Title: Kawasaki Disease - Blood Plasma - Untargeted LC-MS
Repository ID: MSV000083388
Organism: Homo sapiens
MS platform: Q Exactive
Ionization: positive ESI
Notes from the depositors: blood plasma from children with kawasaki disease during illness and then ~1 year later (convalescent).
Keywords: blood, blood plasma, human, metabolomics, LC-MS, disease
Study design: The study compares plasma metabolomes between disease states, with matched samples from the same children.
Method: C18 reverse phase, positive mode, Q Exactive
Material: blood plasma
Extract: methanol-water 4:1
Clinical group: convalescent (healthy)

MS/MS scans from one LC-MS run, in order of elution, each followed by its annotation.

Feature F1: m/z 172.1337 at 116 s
m/z = 59.0497, height = 5, ann = C3H7O+; m/z = 67.0547, height = 55, ann = C5H7+; m/z = 71.0496, height = 6, ann = C4H7O+; m/z = 83.0858, height = 8, ann = C6H11+ (loss of C3H7NO2); m/z = 89.9400, height = 4; m/z = 95.0859, height = 8, ann = C7H11+ (loss of C2H7NO2); m/z = 107.9506, height = 5; m/z = 109.1014, height = 100, ann = C8H13+ (loss of CH5NO2); m/z = 111.0808, height = 5, ann = C7H11O+ (loss of C2H7NO); m/z = 119.0857, height = 10, ann = C9H11+ (loss of 2 H2O + NH3); m/z = 125.9614, height = 6; m/z = 130.9668, height = 8; m/z = 137.0961, height = 6, ann = C9H13O+ (loss of H2O + NH3); m/z = 148.9773, height = 23; m/z = 149.9410, height = 10; m/z = 154.1232, height = 5, ann = C9H16NO+ (loss of H2O); m/z = 155.1070, height = 11, ann = C9H15O2+ (loss of NH3)
-> Ion C9H18NO2+, likely [M+NH4]+ of C9H14O2; structure open.

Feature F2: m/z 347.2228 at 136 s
m/z = 107.0860, height = 6, ann = C8H11+; m/z = 107.9666, height = 5; m/z = 112.8911, height = 6; m/z = 113.1073, height = 7; m/z = 121.1015, height = 7, ann = C9H13+; m/z = 135.1180, height = 8, ann = C10H15+; m/z = 147.1165, height = 6, ann = C11H15+; m/z = 149.1327, height = 23, ann = C11H17+; m/z = 218.0589, height = 6; m/z = 225.1639, height = 10, ann = C17H21+; m/z = 243.1745, height = 15, ann = C17H23O+; m/z = 251.1790, height = 11, ann = C19H23+ (loss of C2H8O4); m/z = 269.1908, height = 7, ann = C19H25O+ (loss of C2H6O3); m/z = 283.2041, height = 9; m/z = 311.2004, height = 18, ann = C21H27O2+ (loss of 2 H2O); m/z = 329.2118, height = 45, ann = C21H29O3+ (loss of H2O); m/z = 347.2221, height = 100, ann = precursor
-> Ion formula C21H31O4+; adduct and structure open.
Chance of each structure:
  Tetrahydrocortisone, CC12CCC(O)CC1CCC1C2C(=O)CC2(C)C1CCC2(O)C(=O)CO as [M+H-H2O]+ (30%)
  CC12CCCC=C1CCC1C2C(=O)CC2(C)C1CCC2(O)C(=O)CO as [M+H]+ (25%)
  2beta,21-Dihydroxypregn-4-ene-3,20-dione, CC12CC(O)C(=O)C=C1CCC1C2CCC2(C)C(C(=O)CO)CCC12 as [M+H]+ (6%)
  CC12CCCC1C1CCC3=CC(=O)C(C(=O)CO)CC3(CO)C1CC2 as [M+H]+ (5%)
  other (34%)

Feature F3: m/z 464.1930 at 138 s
m/z = 137.0597, height = 14, ann = C8H9O2+; m/z = 203.0706, height = 70, ann = C12H11O3+; m/z = 288.1599, height = 100, ann = C17H22NO3+; m/z = 464.1938, height = 7, ann = precursor
-> Ion C23H30NO9+, likely [M+H]+ of C23H29NO9; structure open. Likely class: Organooxygen compounds.
Chance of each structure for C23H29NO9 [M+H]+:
  COc1cc(C=CC=CC(=O)N2CCCCC2)ccc1OC1OC(C(=O)O)C(O)C(O)C1O (in silico) (21%)
  COc1ccc(C=CC=CC(=O)N2CCCCC2)cc1OC1OC(C(=O)O)C(O)C(O)C1O (in silico) (3%)
  other (76%)

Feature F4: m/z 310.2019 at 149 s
m/z = 52.9520, height = 5; m/z = 85.0286, height = 100, ann = C4H5O2+; m/z = 93.0698, height = 6, ann = C7H9+; m/z = 121.1016, height = 11, ann = C9H13+; m/z = 297.0939, height = 7; m/z = 310.2018, height = 40, ann = precursor
-> Ion formula C17H28NO4+; adduct and structure open. Likely class: Fatty Acyls.

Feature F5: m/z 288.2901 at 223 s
m/z = 57.0701, height = 6, ann = C4H9+; m/z = 71.0859, height = 15, ann = C5H11+; m/z = 76.9111, height = 6; m/z = 85.1012, height = 8, ann = C6H13+; m/z = 88.0757, height = 9, ann = C4H10NO+; m/z = 90.9767, height = 14; m/z = 106.0863, height = 33, ann = C4H12NO2+; m/z = 121.1135, height = 6; m/z = 139.0148, height = 7; m/z = 193.8991, height = 8; m/z = 288.2897, height = 100, ann = precursor
-> Ion formula C17H38NO2+; adduct and structure open.
Chance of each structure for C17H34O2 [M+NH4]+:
  Methyl hexadecanoate, CCCCCCCCCCCCCCCC(=O)OC (30%)
  FA 17:0, CCCCCCCCCCCCCCCCC(=O)O (16%)
  other (54%)

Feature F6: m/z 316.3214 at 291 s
m/z = 57.0704, height = 8, ann = C4H9+; m/z = 70.0656, height = 4; m/z = 71.0859, height = 5, ann = C5H11+; m/z = 85.1013, height = 3, ann = C6H13+; m/z = 87.0441, height = 3, ann = C4H7O2+; m/z = 88.0760, height = 16; m/z = 91.8861, height = 2; m/z = 106.0864, height = 26; m/z = 110.1212, height = 2; m/z = 212.8411, height = 2; m/z = 291.9242, height = 2; m/z = 316.3214, height = 100, ann = precursor
-> Ion formula C19H42NO2+; adduct and structure open.

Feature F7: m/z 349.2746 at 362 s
m/z = 67.0548, height = 10, ann = C5H7+; m/z = 69.0702, height = 10, ann = C5H9+; m/z = 81.0702, height = 12, ann = C6H9+; m/z = 95.0857, height = 13, ann = C7H11+; m/z = 97.1012, height = 10, ann = C7H13+; m/z = 109.0650, height = 14, ann = C7H9O+; m/z = 109.1016, height = 9, ann = C8H13+; m/z = 124.9269, height = 9; m/z = 131.0855, height = 9, ann = C10H11+; m/z = 133.1017, height = 9, ann = C10H13+; m/z = 145.1016, height = 12, ann = C11H13+; m/z = 149.1335, height = 9, ann = C11H17+; m/z = 177.1288, height = 9; m/z = 191.1443, height = 12, ann = C13H19O+; m/z = 215.1807, height = 14, ann = C16H23+; m/z = 219.1755, height = 10, ann = C15H23O+; m/z = 233.1913, height = 24, ann = C16H25O+; m/z = 295.2438, height = 9, ann = C22H31+ (loss of 3 H2O); m/z = 303.2695, height = 14, ann = C21H35O+ (loss of CH2O2); m/z = 313.2528, height = 30, ann = C22H33O+ (loss of 2 H2O); m/z = 331.2635, height = 100, ann = C22H35O2+ (loss of H2O); m/z = 349.2747, height = 29, ann = precursor
-> Ion formula C22H37O3+; adduct and structure open.
Chance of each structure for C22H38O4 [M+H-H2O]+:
  7-[2-(3-hydroxydec-1-enyl)-5-oxocyclopentyl]heptanoic acid, CCCCCCCC(O)C=CC1CCC(=O)C1CCCCCCC(=O)O (12%)
  CCCCCC(O)C=CC1CCC(=O)C1CCCCC(C)(C)CC(=O)O (8%)
  other (80%)

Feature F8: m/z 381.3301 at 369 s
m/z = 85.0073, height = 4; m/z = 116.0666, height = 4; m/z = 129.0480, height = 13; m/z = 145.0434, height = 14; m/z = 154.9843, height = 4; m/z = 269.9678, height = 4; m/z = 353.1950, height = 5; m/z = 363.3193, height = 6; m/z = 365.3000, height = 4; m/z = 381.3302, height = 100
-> Unassigned.

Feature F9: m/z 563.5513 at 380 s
m/z = 57.0705, height = 11, ann = C4H9+; m/z = 69.0704, height = 19, ann = C5H9+; m/z = 71.0859, height = 10, ann = C5H11+; m/z = 81.0703, height = 12, ann = C6H9+; m/z = 83.0858, height = 20, ann = C6H11+; m/z = 95.0858, height = 15, ann = C7H11+; m/z = 97.0649, height = 6, ann = C6H9O+; m/z = 97.1014, height = 23, ann = C7H13+; m/z = 100.0759, height = 9, ann = C5H10NO+; m/z = 107.0859, height = 7, ann = C8H11+; m/z = 109.1014, height = 11, ann = C8H13+; m/z = 111.0806, height = 7, ann = C7H11O+; m/z = 111.1171, height = 13, ann = C8H15+; m/z = 114.0915, height = 9, ann = C6H12NO+; m/z = 121.1014, height = 11, ann = C9H13+; m/z = 128.1073, height = 5, ann = C7H14NO+; m/z = 135.1171, height = 13, ann = C10H15+; m/z = 149.1329, height = 9, ann = C11H17+; m/z = 163.1487, height = 6, ann = C12H19+; m/z = 247.2424, height = 22, ann = C18H31+; m/z = 265.2529, height = 25, ann = C18H33O+; m/z = 282.2796, height = 100, ann = C18H36NO+
-> Ion formula C36H71N2O2+; adduct and structure open. Likely class: Fatty Acyls.

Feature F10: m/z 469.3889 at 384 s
m/z = 57.0704, height = 25, ann = C4H9+; m/z = 67.0548, height = 15, ann = C5H7+; m/z = 69.0702, height = 34, ann = C5H9+; m/z = 71.0860, height = 26, ann = C5H11+; m/z = 81.0703, height = 36, ann = C6H9+; m/z = 83.0858, height = 33, ann = C6H11+; m/z = 85.0289, height = 44, ann = C4H5O2+; m/z = 95.0857, height = 33, ann = C7H11+; m/z = 97.1014, height = 43, ann = C7H13+; m/z = 105.0700, height = 12, ann = C8H9+; m/z = 109.1012, height = 19, ann = C8H13+; m/z = 119.0859, height = 18, ann = C9H11+; m/z = 121.1015, height = 23, ann = C9H13+; m/z = 133.1016, height = 20, ann = C10H13+; m/z = 135.1170, height = 24, ann = C10H15+; m/z = 149.1330, height = 14, ann = C11H17+; m/z = 153.1275, height = 15, ann = C10H17O+; m/z = 263.2375, height = 13, ann = C18H31O+; m/z = 291.2323, height = 16; m/z = 397.3468, height = 15, ann = C28H45O+ (loss of H8O4); m/z = 415.3582, height = 100, ann = C28H47O2+ (loss of 3 H2O); m/z = 433.3683, height = 39, ann = C28H49O3+ (loss of 2 H2O)
-> Tentative composition C28H53O5+. Another ion of the same compound would help confirm this.

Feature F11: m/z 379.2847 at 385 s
m/z = 67.0546, height = 6, ann = C5H7+; m/z = 81.0702, height = 14, ann = C6H9+; m/z = 83.0858, height = 8, ann = C6H11+; m/z = 93.0702, height = 9, ann = C7H9+; m/z = 95.0854, height = 8, ann = C7H11+; m/z = 97.1011, height = 8, ann = C7H13+; m/z = 107.0854, height = 8, ann = C8H11+; m/z = 119.0860, height = 6, ann = C9H11+; m/z = 121.1012, height = 10, ann = C9H13+; m/z = 131.0856, height = 8, ann = C10H11+; m/z = 133.1012, height = 6, ann = C10H13+; m/z = 135.1182, height = 6; m/z = 163.1487, height = 8, ann = C12H19+; m/z = 181.0239, height = 6; m/z = 231.1744, height = 8, ann = C16H23O+; m/z = 273.1835, height = 6; m/z = 319.2643, height = 16, ann = C21H35O2+ (loss of C2H4O2); m/z = 325.2547, height = 10, ann = C23H33O+ (loss of 3 H2O); m/z = 333.2785, height = 8, ann = C22H37O2+ (loss of CH2O2); m/z = 343.2638, height = 100, ann = C23H35O2+ (loss of 2 H2O); m/z = 361.2739, height = 23, ann = C23H37O3+ (loss of H2O); m/z = 379.2882, height = 24, ann = precursor
-> Ion formula C23H39O4+; adduct and structure open.

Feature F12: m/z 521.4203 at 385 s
m/z = 55.0549, height = 41, ann = C4H7+; m/z = 57.0705, height = 22, ann = C4H9+; m/z = 67.0547, height = 32, ann = C5H7+; m/z = 69.0704, height = 48, ann = C5H9+; m/z = 71.0860, height = 18, ann = C5H11+; m/z = 81.0702, height = 51, ann = C6H9+; m/z = 83.0494, height = 34, ann = C5H7O+; m/z = 83.0858, height = 49, ann = C6H11+; m/z = 93.0702, height = 24, ann = C7H9+; m/z = 95.0857, height = 46, ann = C7H11+; m/z = 97.1014, height = 49, ann = C7H13+; m/z = 101.0599, height = 100, ann = C5H9O2+; m/z = 107.0859, height = 21, ann = C8H11+; m/z = 109.1014, height = 36, ann = C8H13+; m/z = 111.0442, height = 94, ann = C6H7O2+; m/z = 111.1170, height = 21, ann = C8H15+; m/z = 119.0859, height = 21, ann = C9H11+; m/z = 121.1015, height = 23, ann = C9H13+; m/z = 129.0548, height = 57, ann = C6H9O3+; m/z = 133.1011, height = 24, ann = C10H13+; m/z = 163.1486, height = 18, ann = C12H19+; m/z = 521.4219, height = 35, ann = precursor
-> Ion C32H57O5+, likely [M+H]+ of C32H56O5; structure open.

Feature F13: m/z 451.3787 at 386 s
m/z = 57.0704, height = 13, ann = C4H9+; m/z = 67.0547, height = 13, ann = C5H7+; m/z = 69.0703, height = 24, ann = C5H9+; m/z = 71.0859, height = 15, ann = C5H11+; m/z = 81.0700, height = 26, ann = C6H9+; m/z = 83.0857, height = 18, ann = C6H11+; m/z = 93.0701, height = 12, ann = C7H9+; m/z = 95.0858, height = 31, ann = C7H11+; m/z = 97.1015, height = 27, ann = C7H13+; m/z = 105.0702, height = 12, ann = C8H9+; m/z = 107.0859, height = 16, ann = C8H11+; m/z = 109.1014, height = 16, ann = C8H13+; m/z = 119.0856, height = 14, ann = C9H11+; m/z = 121.1012, height = 19, ann = C9H13+; m/z = 133.1016, height = 11, ann = C10H13+; m/z = 135.1167, height = 14, ann = C10H15+; m/z = 161.1322, height = 12, ann = C12H17+; m/z = 175.1481, height = 12, ann = C13H19+; m/z = 397.3477, height = 23, ann = C28H45O+ (loss of 3 H2O); m/z = 405.3734, height = 12, ann = C27H49O2+ (loss of CH2O2); m/z = 415.3584, height = 100, ann = C28H47O2+ (loss of 2 H2O); m/z = 433.3707, height = 33, ann = C28H49O3+ (loss of H2O)
-> Tentative composition C28H51O4+.

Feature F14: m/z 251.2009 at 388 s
m/z = 67.0547, height = 81, ann = C5H7+; m/z = 69.0705, height = 9, ann = C5H9+; m/z = 79.0546, height = 16, ann = C6H7+; m/z = 81.0702, height = 100, ann = C6H9+; m/z = 93.0701, height = 26, ann = C7H9+; m/z = 95.0858, height = 74, ann = C7H11+; m/z = 107.0856, height = 22, ann = C8H11+; m/z = 109.1016, height = 31, ann = C8H13+; m/z = 121.1011, height = 33, ann = C9H13+; m/z = 123.1173, height = 31, ann = C9H15+; m/z = 131.0858, height = 16, ann = C10H11+; m/z = 135.0799, height = 10, ann = C9H11O+; m/z = 135.1171, height = 39, ann = C10H15+; m/z = 137.1329, height = 21, ann = C10H17+; m/z = 145.1015, height = 10; m/z = 149.0967, height = 11, ann = C10H13O+; m/z = 159.1174, height = 9; m/z = 163.1128, height = 15, ann = C11H15O+ (loss of C5H12O); m/z = 167.1067, height = 9, ann = C10H15O2+ (loss of C6H12); m/z = 181.1230, height = 17, ann = C11H17O2+ (loss of C5H10); m/z = 195.1379, height = 13, ann = C12H19O2+ (loss of C4H8); m/z = 251.2018, height = 44, ann = precursor
-> Ion formula C16H27O2+; adduct and structure open. Likely class: Fatty Acyls.

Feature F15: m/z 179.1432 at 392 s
m/z = 57.0339, height = 6, ann = C3H5O+; m/z = 79.0554, height = 6; m/z = 80.0366, height = 5; m/z = 81.0702, height = 20, ann = C6H9+ (loss of C6H10O); m/z = 93.0703, height = 11, ann = C7H9+ (loss of C5H10O); m/z = 95.0858, height = 30, ann = C7H11+ (loss of C5H8O); m/z = 105.0700, height = 11, ann = C8H9+ (loss of C4H10O); m/z = 109.1015, height = 7, ann = C8H13+ (loss of C4H6O); m/z = 114.0869, height = 5; m/z = 119.0858, height = 22, ann = C9H11+ (loss of C3H8O); m/z = 121.1012, height = 8, ann = C9H13+ (loss of C3H6O); m/z = 133.1014, height = 20, ann = C10H13+ (loss of C2H6O); m/z = 135.1170, height = 21, ann = C10H15+ (loss of C2H4O); m/z = 161.1327, height = 57, ann = C12H17+ (loss of H2O); m/z = 179.1434, height = 100, ann = precursor
-> Ion formula C12H19O+; adduct and structure open.
Chance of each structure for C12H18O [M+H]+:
  2-(cyclohexen-1-yl)cyclohexan-1-one, O=C1CCCCC1C1=CCCCC1 (11%)
  other (89%)

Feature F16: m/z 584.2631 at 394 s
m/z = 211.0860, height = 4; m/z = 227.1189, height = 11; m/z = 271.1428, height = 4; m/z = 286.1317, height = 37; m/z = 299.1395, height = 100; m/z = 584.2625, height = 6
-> Not annotated.

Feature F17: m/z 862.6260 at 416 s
m/z = 91.8855, height = 6; m/z = 129.9462, height = 5; m/z = 195.0404, height = 5; m/z = 205.0952, height = 6; m/z = 214.2108, height = 5; m/z = 221.1645, height = 5; m/z = 264.2692, height = 100, ann = C18H34N+; m/z = 270.8897, height = 6; m/z = 282.2790, height = 11, ann = C18H36NO+; m/z = 446.7357, height = 6; m/z = 520.5090, height = 20, ann = C34H66NO2+; m/z = 546.0717, height = 5
-> Ion C46H88NO13+, likely [M+H]+ of C46H87NO13; structure open.
